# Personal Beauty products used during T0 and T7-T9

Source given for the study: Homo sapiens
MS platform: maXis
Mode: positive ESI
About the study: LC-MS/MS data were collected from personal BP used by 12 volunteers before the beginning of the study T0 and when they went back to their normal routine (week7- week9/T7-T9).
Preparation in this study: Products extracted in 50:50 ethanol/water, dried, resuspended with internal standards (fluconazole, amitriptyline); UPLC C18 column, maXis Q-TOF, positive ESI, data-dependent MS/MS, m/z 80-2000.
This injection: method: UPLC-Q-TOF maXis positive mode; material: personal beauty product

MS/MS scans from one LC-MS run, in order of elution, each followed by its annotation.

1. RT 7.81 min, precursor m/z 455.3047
strong (>30%): 375.3488 [C22H47O4+ loss of SO3] 151.0970 [C6H15O4+]
medium (5-30%): 376.3508 133.0858 [C6H13O3+] 89.0601 [C4H9O2+]
weak (<5%): 377.3522 226.2132 225.2572 183.1744 152.0969 107.0715
Result: C22H47O7S+; most likely C22H46O7S as [M+H]+. No structure assigned. Likely class: Organic sulfuric acids and derivatives. (p = 0.98).
Ranked candidates for C22H46O7S [M+H]+: 2-[2-(2-hexadecoxyethoxy)ethoxy]ethyl hydrogen sulfate, CCCCCCCCCCCCCCCCOCCOCCOCCOS(=O)(=O)O (0.46) | other (0.54)

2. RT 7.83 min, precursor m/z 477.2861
strong (>30%): 397.3290 [C22H46NaO4+ loss of SO3]
medium (5-30%): 477.2864 [precursor] 399.3364 398.3332
weak (<5%): 345.2353
Result: C22H46NaO7S+; most likely C22H46O7S as [M+Na]+. No structure assigned. Likely class: Organic sulfuric acids and derivatives. Another ion of the same compound would help confirm this. (p = 0.92)

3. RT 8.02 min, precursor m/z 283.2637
strong (>30%): 283.2640 [precursor] 265.2520 [C18H33O+ loss of H2O] 247.2423 [C18H31+ loss of 2 H2O] 149.1336 [C11H17+ loss of C7H18O2] 139.1117 [C9H15O+ loss of C9H20O] 135.1178 [C10H15+ loss of C8H20O2] 121.1006 [C9H13+ loss of C9H22O2] 111.1185
medium (5-30%): 248.2459 191.1789 185.1565 181.1598 [C12H21O+ loss of C6H14O] 111.0792 [C7H11O+ loss of C11H24O] 97.1021 [C7H13+ loss of C11H22O2]
Result: The ion is C18H35O2+. (p = 1.00)

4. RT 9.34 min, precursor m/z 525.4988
strong (>30%): 525.4975 [precursor] 254.2479 [C16H32NO+] 226.2153 [C14H28NO+]
medium (5-30%): 508.4795 507.4865 [C32H63N2O2+ loss of H2O] 315.3006 [C18H39N2O2+] 298.2722 [C18H36NO2+] 297.2907 [C18H37N2O+] 282.2817 270.2415 [C16H32NO2+] 269.2597 [C16H33N2O+] 255.2525 227.2283 190.8983
Result: Ion formula probably C32H65N2O3+. (p = 0.80)
